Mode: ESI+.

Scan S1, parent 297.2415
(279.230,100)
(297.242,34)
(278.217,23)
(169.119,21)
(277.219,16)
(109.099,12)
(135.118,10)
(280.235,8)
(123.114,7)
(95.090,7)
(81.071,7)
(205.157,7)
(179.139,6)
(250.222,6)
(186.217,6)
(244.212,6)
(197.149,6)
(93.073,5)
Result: Composition C18H33O3+; not identified further. Retention time: 6.4 min.
Fragment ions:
  81.071: C6H9+
  135.118: C10H15+
  279.230: C18H31O2+ (loss of H2O)
  297.242: C18H33O3+ precursor

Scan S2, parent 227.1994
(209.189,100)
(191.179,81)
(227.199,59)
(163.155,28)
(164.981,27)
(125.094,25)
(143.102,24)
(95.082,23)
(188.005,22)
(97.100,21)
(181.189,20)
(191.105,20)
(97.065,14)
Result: Likely formula C14H26O2 ([M+H]+, ion C14H27O2+). Likely class: Lactones. Retention time: 6.5 min.
Fragment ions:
  97.065: C6H9O+
  97.100: C7H13+
  191.179: C14H23+ (loss of 2 H2O)
  209.189: C14H25O+ (loss of H2O)
  227.199: C14H27O2+ precursor
Possible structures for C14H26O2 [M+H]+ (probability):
  0.38 delta-Tetradecalactone, CCCCCCCCCC1CCCC(=O)O1
  0.10 gamma-Tetradecalactone, CCCCCCCCCCC1CCC(=O)O1
  0.08 11-butyl-oxacycloundecan-2-one, CCCCC1CCCCCCCCC(=O)O1
  0.07 5-(5-methylnonyl)oxolan-2-one, CCCCC(C)CCCCC1CCC(=O)O1
  0.37 other

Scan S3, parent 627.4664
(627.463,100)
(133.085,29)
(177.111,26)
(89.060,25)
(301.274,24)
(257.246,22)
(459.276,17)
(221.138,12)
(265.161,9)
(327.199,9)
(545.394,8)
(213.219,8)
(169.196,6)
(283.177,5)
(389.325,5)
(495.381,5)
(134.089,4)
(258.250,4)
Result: Likely formula C32H66O11 ([M+H]+, ion C32H67O11+). Likely class: Organooxygen compounds. Retention time: 6.6 min.
Fragment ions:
  89.060: C4H9O2+
  133.085: C6H13O3+
  169.196: C12H25+
  177.111: C8H17O4+
  221.138: C10H21O5+
  257.246: C16H33O2+
  283.177: C12H27O7+
  301.274: C18H37O3+
  327.199: C14H31O8+
  389.325: C22H45O5+
  459.276: C20H43O11+
  627.463: C32H67O11+ precursor
Possible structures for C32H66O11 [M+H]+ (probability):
  0.46 CCCCCCCCCCCCOCCOCCOCCOCCOCCOCCOCCOCCOCCOCCO
  0.54 other

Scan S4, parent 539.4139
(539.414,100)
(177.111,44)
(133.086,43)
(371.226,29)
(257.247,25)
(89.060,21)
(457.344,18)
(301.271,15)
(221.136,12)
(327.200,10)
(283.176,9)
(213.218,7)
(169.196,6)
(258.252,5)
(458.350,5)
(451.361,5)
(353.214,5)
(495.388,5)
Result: Likely formula C28H58O9 ([M+H]+, ion C28H59O9+). Likely class: Organooxygen compounds. Retention time: 6.7 min.
Fragment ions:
  89.060: C4H9O2+
  133.086: C6H13O3+
  169.196: C12H25+
  177.111: C8H17O4+
  221.136: C10H21O5+
  257.247: C16H33O2+
  283.176: C12H27O7+
  301.271: C18H37O3+
  327.200: C14H31O8+
  353.214: C16H33O8+
  371.226: C16H35O9+
  451.361: C24H51O7+ (loss of C4H8O2)
  495.388: C26H55O8+ (loss of C2H4O)
  539.414: C28H59O9+ precursor
Possible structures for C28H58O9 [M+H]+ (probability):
  0.50 Octaethylene glycol monododecyl ether, CCCCCCCCCCCCOCCOCCOCCOCCOCCOCCOCCOCCO
  0.50 other

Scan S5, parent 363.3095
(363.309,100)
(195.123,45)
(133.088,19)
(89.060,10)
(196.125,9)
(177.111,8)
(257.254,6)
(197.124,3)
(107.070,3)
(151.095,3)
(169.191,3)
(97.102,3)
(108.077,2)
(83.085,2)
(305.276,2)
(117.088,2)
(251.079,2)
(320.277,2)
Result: Composition C20H43O5+; not identified further. Likely class: Organooxygen compounds. Possibly formed in the source. Retention time: 6.7 min.
Fragment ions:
  83.085: C6H11+
  97.102: C7H13+
  107.070: C4H11O3+
  151.095: C6H15O4+
  195.123: C8H19O5+
  363.309: C20H43O5+ precursor

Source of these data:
Species: Homo sapiens
Instrument: maXis
Preparation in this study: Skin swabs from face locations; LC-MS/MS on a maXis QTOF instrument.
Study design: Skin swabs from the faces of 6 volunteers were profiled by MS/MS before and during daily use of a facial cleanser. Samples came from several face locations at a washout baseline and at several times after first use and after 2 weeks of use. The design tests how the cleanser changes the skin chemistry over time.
This injection: time: day 14, 84 hours after use; material: facial skin swab; treatment: Colgate facial cleanser
Study: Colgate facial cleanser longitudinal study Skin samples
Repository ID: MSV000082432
